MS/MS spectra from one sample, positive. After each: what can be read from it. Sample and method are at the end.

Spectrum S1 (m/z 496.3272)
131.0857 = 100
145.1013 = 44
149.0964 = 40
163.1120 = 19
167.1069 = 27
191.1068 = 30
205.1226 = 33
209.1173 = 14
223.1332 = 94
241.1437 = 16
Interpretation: C27H46NO7+; most likely C27H42O7 as [M+NH4]+. No structure assigned. Retention time: 10.0 min.
Fragment ions: 241.1437 = C13H21O4+; 223.1332 = C13H19O3+; 209.1173 = C12H17O3+; 205.1226 = C13H17O2+; 191.1068 = C12H15O2+; 167.1069 = C10H15O2+; 163.1120 = C11H15O+; 149.0964 = C10H13O+; 145.1013 = C11H13+; 131.0857 = C10H11+

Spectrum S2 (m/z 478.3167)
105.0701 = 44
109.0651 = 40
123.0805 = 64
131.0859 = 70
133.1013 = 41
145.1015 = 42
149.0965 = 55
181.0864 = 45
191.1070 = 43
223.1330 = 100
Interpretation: The ion is C27H44NO6+. Retention time: 10.2 min.
Fragment ions: 223.1330 = C13H19O3+; 191.1070 = C12H15O2+; 181.0864 = C10H13O3+; 149.0965 = C10H13O+; 145.1015 = C11H13+; 131.0859 = C10H11+; 109.0651 = C7H9O+; 105.0701 = C8H9+

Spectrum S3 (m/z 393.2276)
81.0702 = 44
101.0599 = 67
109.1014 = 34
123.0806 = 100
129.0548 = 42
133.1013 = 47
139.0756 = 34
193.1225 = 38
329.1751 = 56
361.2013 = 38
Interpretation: The ion is C22H33O6+. Retention time: 10.2 min.
Fragment ions: 361.2013 = C21H29O5+ (CH4O lost); 329.1751 = C20H25O4+ (C2H8O2 lost); 193.1225 = C12H17O2+; 139.0756 = C8H11O2+; 129.0548 = C6H9O3+; 109.1014 = C8H13+; 101.0599 = C5H9O2+; 81.0702 = C6H9+

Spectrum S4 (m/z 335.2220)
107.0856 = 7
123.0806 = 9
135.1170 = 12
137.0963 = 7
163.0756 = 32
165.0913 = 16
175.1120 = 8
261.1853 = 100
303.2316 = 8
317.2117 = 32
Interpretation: The ion is C20H31O4+. Retention time: 10.3 min.
Fragment ions: 317.2117 = C20H29O3+ (H2O lost); 261.1853 = C17H25O2+ (C3H6O2 lost); 175.1120 = C12H15O+ (C8H16O3 lost); 165.0913 = C10H13O2+ (C10H18O2 lost); 163.0756 = C10H11O2+ (C10H20O2 lost); 137.0963 = C9H13O+ (C11H18O3 lost); 135.1170 = C10H15+; 107.0856 = C8H11+

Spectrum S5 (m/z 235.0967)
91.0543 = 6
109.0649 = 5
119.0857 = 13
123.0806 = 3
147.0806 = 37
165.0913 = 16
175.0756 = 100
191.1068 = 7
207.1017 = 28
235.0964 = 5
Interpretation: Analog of 5-Methylmellein (Cc1ccc(O)c2c1CC(C)OC2=O); mass difference +42.0106, +C2H2O. So [M+H]+ of C13H14O4. Suggests an acetyl group added. The scaffold is a hypothesis. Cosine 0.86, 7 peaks. Retention time: 10.0 min.
Fragment ions: 235.0964 = C13H15O4+ (precursor); 207.1017 = C12H15O3+ (CO lost); 175.0756 = C11H11O2+ (C2H4O2 lost); 165.0913 = C10H13O2+ (C3H2O2 lost); 147.0806 = C10H11O+ (C3H4O3 lost); 119.0857 = C9H11+ (C4H4O4 lost); 91.0543 = C7H7+ (C6H8O4 lost)

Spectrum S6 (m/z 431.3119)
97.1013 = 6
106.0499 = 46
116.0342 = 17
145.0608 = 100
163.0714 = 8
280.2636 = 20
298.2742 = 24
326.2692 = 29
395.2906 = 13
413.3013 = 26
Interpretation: C22H43N2O6+; most likely C22H42N2O6 as [M+H]+. No structure assigned. Retention time: 10.2 min.
Candidates for C22H42N2O6 [M+H]+, with the chance of each: N-3-hydroxy-13-methyl-hexadecanoyl glycyl-serine, CC(C)CCCCCCCCCCCC(O)CC(=O)NCC(=O)NC(CO)C(=O)O (0.30); CCCCCCCCCCCCCCC(O)CC(=O)NCC(=O)NC(CO)C(=O)O (in silico) (0.03); CCCC(C)CCCCCCCCCC(O)CC(=O)NCC(=O)NC(CO)C(=O)O (0.03); not listed (0.64)
Fragment ions: 413.3013 = C22H41N2O5+ (H2O lost); 395.2906 = C22H39N2O4+ (2 H2O lost); 326.2692 = C19H36NO3+ (C3H7NO3 lost); 298.2742 = C18H36NO2+ (C4H7NO4 lost); 280.2636 = C18H34NO+ (C4H9NO5 lost); 163.0714 = C5H11N2O4+; 145.0608 = C5H9N2O3+; 116.0342 = C4H6NO3+; 106.0499 = C3H8NO3+; 97.1013 = C7H13+

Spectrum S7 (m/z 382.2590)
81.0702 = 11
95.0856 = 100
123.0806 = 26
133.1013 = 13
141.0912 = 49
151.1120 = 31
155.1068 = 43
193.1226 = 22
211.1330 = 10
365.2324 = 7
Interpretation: C21H36NO5+; most likely C21H32O5 as [M+NH4]+. No structure assigned. Class: Fatty Acyls. Retention time: 10.3 min.
Fragment ions: 365.2324 = C21H33O5+ (NH3 lost); 211.1330 = C12H19O3+ (C9H17NO2 lost); 193.1226 = C12H17O2+ (C9H19NO3 lost); 155.1068 = C9H15O2+; 151.1120 = C10H15O+; 141.0912 = C8H13O2+; 95.0856 = C7H11+; 81.0702 = C6H9+

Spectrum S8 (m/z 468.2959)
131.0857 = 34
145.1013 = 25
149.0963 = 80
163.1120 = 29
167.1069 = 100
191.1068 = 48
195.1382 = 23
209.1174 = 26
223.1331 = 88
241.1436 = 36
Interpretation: C25H42NO7+; most likely C25H38O7 as [M+NH4]+. No structure assigned. Retention time: 9.9 min.
Fragment ions: 241.1436 = C13H21O4+; 223.1331 = C13H19O3+; 209.1174 = C12H17O3+; 195.1382 = C12H19O2+; 191.1068 = C12H15O2+; 167.1069 = C10H15O2+; 163.1120 = C11H15O+; 149.0963 = C10H13O+; 145.1013 = C11H13+; 131.0857 = C10H11+

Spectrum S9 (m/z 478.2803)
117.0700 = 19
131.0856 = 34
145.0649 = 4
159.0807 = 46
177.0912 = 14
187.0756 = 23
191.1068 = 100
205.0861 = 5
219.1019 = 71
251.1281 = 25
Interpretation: Best ion formula, uncertain: C26H40NO7+. Retention time: 10.3 min.
Fragment ions: 251.1281 = C14H19O4+; 219.1019 = C13H15O3+; 205.0861 = C12H13O3+; 191.1068 = C12H15O2+; 187.0756 = C12H11O2+; 177.0912 = C11H13O2+; 159.0807 = C11H11O+; 131.0856 = C10H11+; 117.0700 = C9H9+

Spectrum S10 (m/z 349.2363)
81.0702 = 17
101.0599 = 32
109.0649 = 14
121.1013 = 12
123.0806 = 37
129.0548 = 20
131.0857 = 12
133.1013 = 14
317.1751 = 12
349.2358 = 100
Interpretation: C19H34NaO4+; most likely C19H34O4 as [M+Na]+. No structure assigned. This ion alone may not settle the call. Retention time: 10.1 min.
Fragment ions: 349.2358 = C19H34NaO4+ (precursor); 131.0857 = C10H11+; 129.0548 = C6H9O3+; 109.0649 = C7H9O+; 101.0599 = C5H9O2+; 81.0702 = C6H9+

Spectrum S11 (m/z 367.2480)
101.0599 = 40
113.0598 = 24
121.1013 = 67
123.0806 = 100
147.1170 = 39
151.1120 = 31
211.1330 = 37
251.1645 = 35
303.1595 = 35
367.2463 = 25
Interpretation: The ion is C21H35O5+. Retention time: 10.0 min.
Fragment ions: 367.2463 = C21H35O5+ (precursor); 251.1645 = C15H23O3+ (C6H12O2 lost); 211.1330 = C12H19O3+ (C9H16O2 lost); 151.1120 = C10H15O+; 147.1170 = C11H15+; 113.0598 = C6H9O2+; 101.0599 = C5H9O2+

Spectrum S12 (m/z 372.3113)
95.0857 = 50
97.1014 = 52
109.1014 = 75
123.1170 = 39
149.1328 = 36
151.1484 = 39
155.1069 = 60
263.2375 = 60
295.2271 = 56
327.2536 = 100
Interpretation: The ion is C21H42NO4+. Retention time: 10.1 min.
Fragment ions: 327.2536 = C19H35O4+ (C2H7N lost); 295.2271 = C18H31O3+ (C3H11NO lost); 263.2375 = C18H31O+ (C3H11NO3 lost); 155.1069 = C9H15O2+; 151.1484 = C11H19+; 149.1328 = C11H17+; 123.1170 = C9H15+; 109.1014 = C8H13+; 97.1014 = C7H13+; 95.0857 = C7H11+

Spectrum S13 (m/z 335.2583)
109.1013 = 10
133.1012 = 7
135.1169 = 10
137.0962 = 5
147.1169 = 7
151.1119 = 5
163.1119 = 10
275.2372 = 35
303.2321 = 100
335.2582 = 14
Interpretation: The ion is C21H35O3+. Retention time: 10.2 min.
Fragment ions: 335.2582 = C21H35O3+ (precursor); 303.2321 = C20H31O2+ (CH4O lost); 275.2372 = C19H31O+ (C2H4O2 lost); 163.1119 = C11H15O+ (C10H20O2 lost); 151.1119 = C10H15O+ (C11H20O2 lost); 147.1169 = C11H15+ (C10H20O3 lost); 137.0962 = C9H13O+ (C12H22O2 lost); 135.1169 = C10H15+; 109.1013 = C8H13+

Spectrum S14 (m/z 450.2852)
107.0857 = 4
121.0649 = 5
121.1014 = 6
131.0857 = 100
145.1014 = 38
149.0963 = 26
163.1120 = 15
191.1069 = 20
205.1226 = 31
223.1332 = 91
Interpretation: The ion is C25H40NO6+. Retention time: 10.2 min.
Fragment ions: 223.1332 = C13H19O3+; 205.1226 = C13H17O2+; 191.1069 = C12H15O2+; 163.1120 = C11H15O+; 149.0963 = C10H13O+; 145.1014 = C11H13+; 131.0857 = C10H11+; 121.0649 = C8H9O+; 107.0857 = C8H11+

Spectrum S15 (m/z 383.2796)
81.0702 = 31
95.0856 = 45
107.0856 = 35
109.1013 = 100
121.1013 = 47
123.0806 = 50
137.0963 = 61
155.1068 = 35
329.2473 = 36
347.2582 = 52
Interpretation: The ion is C22H39O5+. Retention time: 10.0 min.
Fragment ions: 347.2582 = C22H35O3+ (2 H2O lost); 329.2473 = C22H33O2+ (3 H2O lost); 155.1068 = C9H15O2+; 137.0963 = C9H13O+; 109.1013 = C8H13+; 107.0856 = C8H11+; 95.0856 = C7H11+; 81.0702 = C6H9+

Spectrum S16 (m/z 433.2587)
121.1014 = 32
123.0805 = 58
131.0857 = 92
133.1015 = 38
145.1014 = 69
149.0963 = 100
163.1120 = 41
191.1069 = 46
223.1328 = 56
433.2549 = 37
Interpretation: C25H37O6+; most likely C25H36O6 as [M+H]+. No structure assigned. Retention time: 10.0 min.
Fragment ions: 433.2549 = C25H37O6+ (precursor); 223.1328 = C13H19O3+; 191.1069 = C12H15O2+; 163.1120 = C11H15O+; 149.0963 = C10H13O+; 145.1014 = C11H13+; 131.0857 = C10H11+

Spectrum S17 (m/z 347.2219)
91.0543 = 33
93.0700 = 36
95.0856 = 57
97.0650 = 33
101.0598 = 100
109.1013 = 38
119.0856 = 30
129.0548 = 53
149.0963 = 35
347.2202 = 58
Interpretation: The ion is C21H31O4+. Retention time: 10.0 min.
Fragment ions: 347.2202 = C21H31O4+ (precursor); 149.0963 = C10H13O+ (C11H18O3 lost); 129.0548 = C6H9O3+; 119.0856 = C9H11+; 109.1013 = C8H13+; 101.0598 = C5H9O2+; 97.0650 = C6H9O+; 95.0856 = C7H11+; 93.0700 = C7H9+; 91.0543 = C7H7+

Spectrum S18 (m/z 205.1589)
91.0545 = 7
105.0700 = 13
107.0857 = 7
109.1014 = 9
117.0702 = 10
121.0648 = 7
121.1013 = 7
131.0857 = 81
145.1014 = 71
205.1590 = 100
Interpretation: The ion is C14H21O+. Retention time: 10.1 min.
Fragment ions: 205.1590 = C14H21O+ (precursor); 145.1014 = C11H13+ (C3H8O lost); 131.0857 = C10H11+ (C4H10O lost); 121.0648 = C8H9O+ (C6H12 lost); 117.0702 = C9H9+ (C5H12O lost); 109.1014 = C8H13+ (C6H8O lost); 107.0857 = C8H11+ (C6H10O lost); 105.0700 = C8H9+ (C6H12O lost); 91.0545 = C7H7+ (C7H14O lost)

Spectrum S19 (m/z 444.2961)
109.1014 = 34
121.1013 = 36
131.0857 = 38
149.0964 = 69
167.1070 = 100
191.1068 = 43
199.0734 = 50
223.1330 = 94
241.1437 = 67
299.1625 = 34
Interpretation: C23H42NO7+; most likely C23H38O7 as [M+NH4]+. No structure assigned. Retention time: 10.3 min.
Fragment ions: 241.1437 = C13H21O4+; 223.1330 = C13H19O3+; 191.1068 = C12H15O2+; 167.1070 = C10H15O2+; 149.0964 = C10H13O+; 131.0857 = C10H11+; 109.1014 = C8H13+

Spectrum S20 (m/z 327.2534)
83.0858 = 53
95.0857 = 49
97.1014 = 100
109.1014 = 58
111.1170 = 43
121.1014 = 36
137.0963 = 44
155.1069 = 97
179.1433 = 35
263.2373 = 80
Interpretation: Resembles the [M+H]+ spectrum of FA 18:2 (m/z 281.2475); the precursor differs by +CH2O2. Formula C19H34O4, [M+H]+. The scaffold is a hypothesis. Retention time: 10.1 min.
Fragment ions: 263.2373 = C18H31O+ (CH2O2 + H2O lost); 179.1433 = C12H19O+ (C7H16O3 lost); 155.1069 = C9H15O2+ (C10H20O2 lost); 137.0963 = C9H13O+ (C10H22O3 lost); 111.1170 = C8H15+; 109.1014 = C8H13+; 97.1014 = C7H13+; 95.0857 = C7H11+; 83.0858 = C6H11+

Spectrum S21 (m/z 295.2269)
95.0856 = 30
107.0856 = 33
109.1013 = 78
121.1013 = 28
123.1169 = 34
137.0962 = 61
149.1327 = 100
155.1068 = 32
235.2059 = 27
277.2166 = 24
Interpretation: The ion is C18H31O3+. Retention time: 10.0 min.
Fragment ions: 277.2166 = C18H29O2+ (H2O lost); 235.2059 = C16H27O+ (C2H4O2 lost); 155.1068 = C9H15O2+ (C9H16O lost); 149.1327 = C11H17+ (C7H14O3 lost); 137.0962 = C9H13O+ (C9H18O2 lost); 123.1169 = C9H15+ (C9H16O3 lost); 109.1013 = C8H13+ (C10H18O3 lost); 107.0856 = C8H11+ (C10H20O3 lost); 95.0856 = C7H11+

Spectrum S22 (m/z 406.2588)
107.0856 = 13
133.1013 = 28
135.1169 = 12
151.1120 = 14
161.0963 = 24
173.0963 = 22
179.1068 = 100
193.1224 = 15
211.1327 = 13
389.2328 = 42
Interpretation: C23H36NO5+; most likely C23H32O5 as [M+NH4]+. No structure assigned. Retention time: 10.0 min.
Fragment ions: 389.2328 = C23H33O5+ (NH3 lost); 211.1327 = C12H19O3+ (C11H17NO2 lost); 193.1224 = C12H17O2+; 179.1068 = C11H15O2+; 173.0963 = C12H13O+; 161.0963 = C11H13O+; 151.1120 = C10H15O+; 135.1169 = C10H15+; 107.0856 = C8H11+

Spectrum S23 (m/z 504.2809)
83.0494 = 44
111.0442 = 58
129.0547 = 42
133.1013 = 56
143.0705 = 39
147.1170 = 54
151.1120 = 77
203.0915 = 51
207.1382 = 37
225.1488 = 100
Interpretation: The ion is C24H42NO10+. Retention time: 10.1 min.
Fragment ions: 225.1488 = C13H21O3+; 207.1382 = C13H19O2+; 203.0915 = C9H15O5+; 151.1120 = C10H15O+; 147.1170 = C11H15+; 143.0705 = C7H11O3+; 129.0547 = C6H9O3+; 111.0442 = C6H7O2+; 83.0494 = C5H7O+

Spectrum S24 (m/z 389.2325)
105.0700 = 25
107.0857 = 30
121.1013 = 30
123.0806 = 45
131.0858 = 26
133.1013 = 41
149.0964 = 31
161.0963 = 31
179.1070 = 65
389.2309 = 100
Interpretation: The ion is C23H33O5+. Possibly an in-source product of S22. Retention time: 10.0 min.
Fragment ions: 389.2309 = C23H33O5+ (precursor); 179.1070 = C11H15O2+; 161.0963 = C11H13O+; 149.0964 = C10H13O+; 131.0858 = C10H11+; 107.0857 = C8H11+; 105.0700 = C8H9+

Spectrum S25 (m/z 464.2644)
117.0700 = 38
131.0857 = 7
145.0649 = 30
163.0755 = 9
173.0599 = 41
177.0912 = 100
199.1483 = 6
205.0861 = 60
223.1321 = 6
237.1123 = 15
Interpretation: C25H38NO7+; most likely C25H34O7 as [M+NH4]+. No structure assigned. Retention time: 10.2 min.
Fragment ions: 237.1123 = C13H17O4+; 205.0861 = C12H13O3+; 199.1483 = C15H19+; 177.0912 = C11H13O2+; 173.0599 = C11H9O2+; 163.0755 = C10H11O2+; 145.0649 = C10H9O+; 131.0857 = C10H11+; 117.0700 = C9H9+

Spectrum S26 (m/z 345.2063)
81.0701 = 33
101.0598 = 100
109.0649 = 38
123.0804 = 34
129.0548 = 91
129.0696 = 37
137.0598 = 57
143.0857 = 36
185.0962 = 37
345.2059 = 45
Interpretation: The ion is C21H29O4+. Retention time: 10.0 min.
Fragment ions: 345.2059 = C21H29O4+ (precursor); 185.0962 = C13H13O+ (C8H16O3 lost); 143.0857 = C11H11+; 137.0598 = C8H9O2+; 129.0696 = C10H9+; 129.0548 = C6H9O3+; 109.0649 = C7H9O+; 101.0598 = C5H9O2+; 81.0701 = C6H9+

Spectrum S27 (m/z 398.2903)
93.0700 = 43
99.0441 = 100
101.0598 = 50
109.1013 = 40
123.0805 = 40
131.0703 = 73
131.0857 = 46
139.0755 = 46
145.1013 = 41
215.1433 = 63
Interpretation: C22H40NO5+; most likely C22H36O5 as [M+NH4]+. No structure assigned. Retention time: 10.0 min.
Fragment ions: 215.1433 = C15H19O+ (C7H21NO4 lost); 145.1013 = C11H13+; 139.0755 = C8H11O2+; 131.0857 = C10H11+; 131.0703 = C6H11O3+; 109.1013 = C8H13+; 101.0598 = C5H9O2+; 99.0441 = C5H7O2+; 93.0700 = C7H9+

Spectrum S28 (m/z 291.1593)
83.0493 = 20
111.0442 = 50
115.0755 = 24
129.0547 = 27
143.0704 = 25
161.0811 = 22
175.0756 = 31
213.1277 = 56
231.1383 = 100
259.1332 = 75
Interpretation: The ion is C17H23O4+. Retention time: 10.2 min.
Fragment ions: 259.1332 = C16H19O3+ (CH4O lost); 231.1383 = C15H19O2+ (C2H4O2 lost); 213.1277 = C15H17O+ (C2H6O3 lost); 175.0756 = C11H11O2+ (C6H12O2 lost); 161.0811 = C7H13O4+ (C10H10 lost); 143.0704 = C7H11O3+ (C10H12O lost); 129.0547 = C6H9O3+ (C11H14O lost); 115.0755 = C6H11O2+ (C11H12O2 lost); 111.0442 = C6H7O2+ (C11H16O2 lost); 83.0493 = C5H7O+

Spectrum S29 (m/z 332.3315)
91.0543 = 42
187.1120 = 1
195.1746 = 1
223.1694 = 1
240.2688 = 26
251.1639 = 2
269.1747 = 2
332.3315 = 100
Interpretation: [M]+ of C23H42N: Benzyl-dimethyl-tetradecylammonium, CCCCCCCCCCCCCC[N+](C)(C)Cc1ccccc1, or an isomer much like it. Retention time: 10.1 min.
Candidates for C23H42N [M]+, with the chance of each: Benzyl-dimethyl-tetradecylammonium, CCCCCCCCCCCCCC[N+](C)(C)Cc1ccccc1 (0.93); not listed (0.07)
Fragment ions: 332.3315 = C23H42N+ (precursor); 240.2688 = C16H34N+ (C7H8 lost); 91.0543 = C7H7+

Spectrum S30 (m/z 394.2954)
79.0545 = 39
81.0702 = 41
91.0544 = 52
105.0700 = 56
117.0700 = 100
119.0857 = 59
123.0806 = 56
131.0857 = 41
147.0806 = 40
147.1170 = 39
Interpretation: Level 3: related to the [M+NH4]+ ion of 7-hydroxy-1,4a-dimethyl-9-oxo-7-propan-2-yl-2,3,4,4b,5,6,10,10a-octahydrophenanthrene-1-carboxylic acid, CC(C)C1(O)C=C2C(=O)CC3C(C)(C(=O)O)CCCC3(C)C2CC1, with +C3H6 (+42.0470 Da). Formula C23H36O4, [M+NH4]+. The scaffold is a hypothesis. Retention time: 10.1 min.
Fragment ions: 147.1170 = C11H15+; 147.0806 = C10H11O+; 131.0857 = C10H11+; 119.0857 = C9H11+; 117.0700 = C9H9+; 105.0700 = C8H9+; 91.0544 = C7H7+; 81.0702 = C6H9+; 79.0545 = C6H7+

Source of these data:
Source: Pseudo-nitzschia cuspidata
Acquired on: Q Exactive
Method: Q Exactive
Treatment: jasmonic acid
Title: 220420 PcuspJA EnvMetabOrbi
